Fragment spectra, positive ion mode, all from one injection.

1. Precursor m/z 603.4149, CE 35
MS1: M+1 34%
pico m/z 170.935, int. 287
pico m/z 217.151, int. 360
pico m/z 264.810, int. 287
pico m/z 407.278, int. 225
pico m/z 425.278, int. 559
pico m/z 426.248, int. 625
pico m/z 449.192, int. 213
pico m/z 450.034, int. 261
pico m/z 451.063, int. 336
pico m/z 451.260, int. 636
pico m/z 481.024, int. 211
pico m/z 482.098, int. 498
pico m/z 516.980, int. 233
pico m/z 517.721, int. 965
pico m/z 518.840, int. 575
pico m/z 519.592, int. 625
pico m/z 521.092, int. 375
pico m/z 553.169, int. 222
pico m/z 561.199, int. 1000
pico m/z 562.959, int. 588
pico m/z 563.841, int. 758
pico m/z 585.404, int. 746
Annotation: Unassigned. Elutes at 6135 s.

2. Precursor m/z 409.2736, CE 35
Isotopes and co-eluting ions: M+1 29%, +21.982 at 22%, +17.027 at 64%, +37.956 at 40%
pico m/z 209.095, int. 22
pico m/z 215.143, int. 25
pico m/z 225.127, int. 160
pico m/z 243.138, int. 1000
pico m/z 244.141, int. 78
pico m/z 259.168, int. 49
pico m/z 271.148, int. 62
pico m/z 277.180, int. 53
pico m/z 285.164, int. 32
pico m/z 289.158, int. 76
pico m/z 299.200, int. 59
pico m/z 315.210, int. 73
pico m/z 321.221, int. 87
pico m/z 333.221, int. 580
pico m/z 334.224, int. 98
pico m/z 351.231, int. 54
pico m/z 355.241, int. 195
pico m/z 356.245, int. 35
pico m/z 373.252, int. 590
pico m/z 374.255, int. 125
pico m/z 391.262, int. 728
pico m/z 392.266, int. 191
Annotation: Ion formula C27H37O3+; adduct and structure open. (p = 0.94). Elutes at 6048 s.
Peak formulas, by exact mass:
  391.262 C27H35O2+ (H2O lost)
  373.252 C27H33O+ (2 H2O lost)
  355.241 C27H31+ (3 H2O lost)
  351.231 C24H31O2+ (C3H6O lost)
  333.221 C24H29O+ (C3H8O2 lost)
  321.221 C23H29O+ (C4H8O2 lost)
  315.210 C24H27+ (C3H10O3 lost)
  299.200 C20H27O2+ (C7H10O lost)
  277.180 C17H25O3+ (C10H12 lost)
  259.168 C17H23O2+ (C10H14O lost)
  243.138 C16H19O2+ (C11H18O lost)
  225.127 C16H17O+ (C11H20O2 lost)

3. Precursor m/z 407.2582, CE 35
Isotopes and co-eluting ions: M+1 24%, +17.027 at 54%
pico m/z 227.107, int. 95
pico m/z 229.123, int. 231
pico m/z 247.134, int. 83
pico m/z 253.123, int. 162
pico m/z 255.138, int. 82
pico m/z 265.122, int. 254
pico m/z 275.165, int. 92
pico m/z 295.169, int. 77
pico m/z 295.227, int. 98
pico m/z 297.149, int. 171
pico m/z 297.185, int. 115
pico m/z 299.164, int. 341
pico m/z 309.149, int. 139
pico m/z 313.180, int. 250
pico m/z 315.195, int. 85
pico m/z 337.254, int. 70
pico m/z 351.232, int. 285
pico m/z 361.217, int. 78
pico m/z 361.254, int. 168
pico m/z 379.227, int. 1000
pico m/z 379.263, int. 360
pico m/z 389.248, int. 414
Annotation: Level 4: C27H35O3+. Elutes at 6171 s.
Peak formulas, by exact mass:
  389.248 C27H33O2+ (H2O lost)
  379.263 C26H35O2+ (CO lost)
  379.227 C25H31O3+ (C2H4 lost)
  361.254 C26H33O+ (CH2O2 lost)
  361.217 C25H29O2+ (C2H6O lost)
  351.232 C24H31O2+ (C3H4O lost)
  337.254 C24H33O+ (C3H2O2 lost)
  315.195 C20H27O3+ (C7H8 lost)
  313.180 C20H25O3+ (C7H10 lost)
  309.149 C20H21O3+ (C7H14 lost)
  299.164 C19H23O3+ (C8H12 lost)
  297.185 C20H25O2+ (C7H10O lost)
  297.149 C19H21O3+ (C8H14 lost)
  295.169 C20H23O2+ (C7H12O lost)
  275.165 C17H23O3+ (C10H12 lost)
  265.122 C18H17O2+ (C9H18O lost)
  255.138 C17H19O2+ (C10H16O lost)
  253.123 C17H17O2+ (C10H18O lost)
  247.134 C15H19O3+ (C12H16 lost)
  229.123 C15H17O2+ (C12H18O lost)
  227.107 C15H15O2+ (C12H20O lost)

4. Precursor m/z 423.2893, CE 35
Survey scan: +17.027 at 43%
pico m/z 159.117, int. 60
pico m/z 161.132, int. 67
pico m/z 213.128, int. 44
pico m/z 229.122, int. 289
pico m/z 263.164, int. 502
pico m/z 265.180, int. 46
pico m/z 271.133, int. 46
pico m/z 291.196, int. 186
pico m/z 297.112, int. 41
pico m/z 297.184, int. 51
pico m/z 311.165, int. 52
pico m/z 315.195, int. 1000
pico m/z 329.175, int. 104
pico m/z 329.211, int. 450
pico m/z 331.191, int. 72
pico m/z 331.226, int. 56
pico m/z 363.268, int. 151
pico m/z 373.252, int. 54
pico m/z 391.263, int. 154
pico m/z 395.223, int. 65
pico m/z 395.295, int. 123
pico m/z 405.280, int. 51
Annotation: Ion formula C28H39O3+; adduct and structure open. (p = 0.90). Elutes at 6196 s.
Peak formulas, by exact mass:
  405.280 C28H37O2+ (H2O lost)
  395.295 C27H39O2+ (CO lost)
  391.263 C27H35O2+ (CH4O lost)
  373.252 C27H33O+ (CH6O2 lost)
  363.268 C26H35O+ (C2H4O2 lost)
  331.226 C21H31O3+ (C7H8 lost)
  329.211 C21H29O3+ (C7H10 lost)
  315.195 C20H27O3+ (C8H12 lost)
  311.165 C20H23O3+ (C8H16 lost)
  297.184 C20H25O2+ (C8H14O lost)
  291.196 C18H27O3+ (C10H12 lost)
  271.133 C17H19O3+ (C11H20 lost)
  265.180 C16H25O3+ (C12H14 lost)
  263.164 C16H23O3+ (C12H16 lost)
  229.122 C15H17O2+ (C13H22O lost)
  213.128 C15H17O+
  161.132 C12H17+
  159.117 C12H15+

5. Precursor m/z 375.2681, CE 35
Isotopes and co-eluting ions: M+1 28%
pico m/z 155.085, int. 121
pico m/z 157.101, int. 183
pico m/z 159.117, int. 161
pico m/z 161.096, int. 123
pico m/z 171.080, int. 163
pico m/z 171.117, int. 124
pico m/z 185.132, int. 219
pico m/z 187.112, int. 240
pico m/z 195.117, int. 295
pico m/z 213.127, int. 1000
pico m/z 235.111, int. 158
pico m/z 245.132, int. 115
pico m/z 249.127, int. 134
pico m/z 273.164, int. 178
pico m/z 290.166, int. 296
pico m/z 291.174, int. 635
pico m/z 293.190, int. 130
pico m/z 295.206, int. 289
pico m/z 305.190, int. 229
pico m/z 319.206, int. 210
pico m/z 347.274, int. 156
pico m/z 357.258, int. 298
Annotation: Precursor ion composition C27H35O+; no structure assigned. Elutes at 6240 s.
Peak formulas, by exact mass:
  357.258 C27H33+ (H2O lost)
  347.274 C26H35+ (CO lost)
  319.206 C23H27O+ (C4H8 lost)
  305.190 C22H25O+ (C5H10 lost)
  295.206 C21H27O+ (C6H8 lost)
  293.190 C21H25O+ (C6H10 lost)
  291.174 C21H23O+ (C6H12 lost)
  290.166 C21H22O+•
  273.164 C21H21+ (C6H14O lost)
  249.127 C18H17O+ (C9H18 lost)
  245.132 C19H17+ (C8H18O lost)
  235.111 C17H15O+ (C10H20 lost)
  213.127 C15H17O+ (C12H18 lost)
  195.117 C15H15+ (C12H20O lost)
  187.112 C13H15O+ (C14H20 lost)
  185.132 C14H17+ (C13H18O lost)
  171.117 C13H15+
  171.080 C12H11O+
  161.096 C11H13O+
  159.117 C12H15+
  157.101 C12H13+
  155.085 C12H11+

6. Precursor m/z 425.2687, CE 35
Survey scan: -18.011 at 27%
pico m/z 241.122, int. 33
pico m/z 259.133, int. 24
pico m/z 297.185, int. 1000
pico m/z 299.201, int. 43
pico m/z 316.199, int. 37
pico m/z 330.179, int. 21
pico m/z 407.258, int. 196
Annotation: Ion formula probably C27H37O4+. (p = 0.72). Elutes at 6200 s.
Peak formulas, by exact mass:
  407.258 C27H35O3+ (H2O lost)
  299.201 C20H27O2+ (C7H10O2 lost)
  297.185 C20H25O2+ (C7H12O2 lost)

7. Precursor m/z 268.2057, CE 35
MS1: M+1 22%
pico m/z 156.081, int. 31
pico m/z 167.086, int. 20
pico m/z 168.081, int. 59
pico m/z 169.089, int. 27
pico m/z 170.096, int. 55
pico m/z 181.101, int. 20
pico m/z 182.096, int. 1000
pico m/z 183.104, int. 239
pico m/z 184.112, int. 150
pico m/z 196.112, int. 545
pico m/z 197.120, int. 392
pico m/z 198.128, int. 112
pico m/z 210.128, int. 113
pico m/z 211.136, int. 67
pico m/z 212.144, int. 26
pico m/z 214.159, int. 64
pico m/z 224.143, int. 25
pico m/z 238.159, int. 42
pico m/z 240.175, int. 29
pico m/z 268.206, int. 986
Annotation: Likely formula C19H25N ([M+H]+, ion C19H26N+). (p = 0.84). Elutes at 5986 s.
Peak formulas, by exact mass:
  268.206 C19H26N+ precursor
  238.159 C17H20N+ (C2H6 lost)
  214.159 C15H20N+ (C4H6 lost)
  210.128 C15H16N+ (C4H10 lost)
  198.128 C14H16N+ (C5H10 lost)
  197.120 C14H15N+•
  196.112 C14H14N+ (C5H12 lost)
  184.112 C13H14N+ (C6H12 lost)
  183.104 C13H13N+•
  182.096 C13H12N+ (C6H14 lost)
  170.096 C12H12N+ (C7H14 lost)
  168.081 C12H10N+ (C7H16 lost)

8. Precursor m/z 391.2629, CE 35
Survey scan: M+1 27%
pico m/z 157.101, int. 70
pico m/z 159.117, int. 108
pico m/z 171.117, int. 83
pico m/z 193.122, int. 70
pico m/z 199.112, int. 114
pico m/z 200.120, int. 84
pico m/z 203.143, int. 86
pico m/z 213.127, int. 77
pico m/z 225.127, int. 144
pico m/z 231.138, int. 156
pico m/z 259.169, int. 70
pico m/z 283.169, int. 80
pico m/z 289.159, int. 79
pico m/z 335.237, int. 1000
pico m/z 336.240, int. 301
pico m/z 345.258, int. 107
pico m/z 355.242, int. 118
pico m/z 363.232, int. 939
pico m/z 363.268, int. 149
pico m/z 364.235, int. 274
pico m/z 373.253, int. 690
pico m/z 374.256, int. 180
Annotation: Ion formula probably C27H35O2+. (p = 0.72). Elutes at 6119 s.
Peak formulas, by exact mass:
  373.253 C27H33O+ (H2O lost)
  363.268 C26H35O+ (CO lost)
  363.232 C25H31O2+ (C2H4 lost)
  355.242 C27H31+ (2 H2O lost)
  345.258 C26H33+ (CH2O2 lost)
  335.237 C24H31O+ (C3H4O lost)
  289.159 C21H21O+ (C6H14O lost)
  283.169 C19H23O2+ (C8H12 lost)
  259.169 C17H23O2+ (C10H12 lost)
  231.138 C15H19O2+ (C12H16 lost)
  225.127 C16H17O+ (C11H18O lost)
  213.127 C15H17O+ (C12H18O lost)
  203.143 C14H19O+ (C13H16O lost)
  199.112 C14H15O+ (C13H20O lost)
  193.122 C12H17O2+ (C15H18 lost)
  171.117 C13H15+
  159.117 C12H15+
  157.101 C12H13+

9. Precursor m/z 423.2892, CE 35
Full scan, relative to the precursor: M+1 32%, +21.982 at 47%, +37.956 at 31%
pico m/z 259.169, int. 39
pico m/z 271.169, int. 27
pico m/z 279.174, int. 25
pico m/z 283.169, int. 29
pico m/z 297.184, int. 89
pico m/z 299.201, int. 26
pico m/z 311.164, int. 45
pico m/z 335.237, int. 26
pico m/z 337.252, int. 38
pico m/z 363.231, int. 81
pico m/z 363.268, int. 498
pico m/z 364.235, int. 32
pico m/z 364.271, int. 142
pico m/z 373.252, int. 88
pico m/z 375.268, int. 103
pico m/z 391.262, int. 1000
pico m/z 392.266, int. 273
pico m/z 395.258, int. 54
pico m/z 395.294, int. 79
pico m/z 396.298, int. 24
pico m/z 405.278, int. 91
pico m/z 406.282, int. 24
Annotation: Ion formula probably C28H39O3+. (p = 0.84). Elutes at 6251 s.
Peak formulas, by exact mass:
  405.278 C28H37O2+ (H2O lost)
  395.294 C27H39O2+ (CO lost)
  395.258 C26H35O3+ (C2H4 lost)
  391.262 C27H35O2+ (CH4O lost)
  375.268 C27H35O+ (CH4O2 lost)
  373.252 C27H33O+ (CH6O2 lost)
  363.268 C26H35O+ (C2H4O2 lost)
  363.231 C25H31O2+ (C3H8O lost)
  311.164 C20H23O3+ (C8H16 lost)
  297.184 C20H25O2+ (C8H14O lost)

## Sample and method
Listed for the study as a whole: Petroselinum crispum, blank sample
Instrument: LTQ-FT (Thermo Fisher Scientific)
Sample metadata: tissue: root; organism: Petroselinum crispum; cultivar: Paramount; treatment: cultivation shelf grown
Study: LC-MS analysis of parsley
Accession: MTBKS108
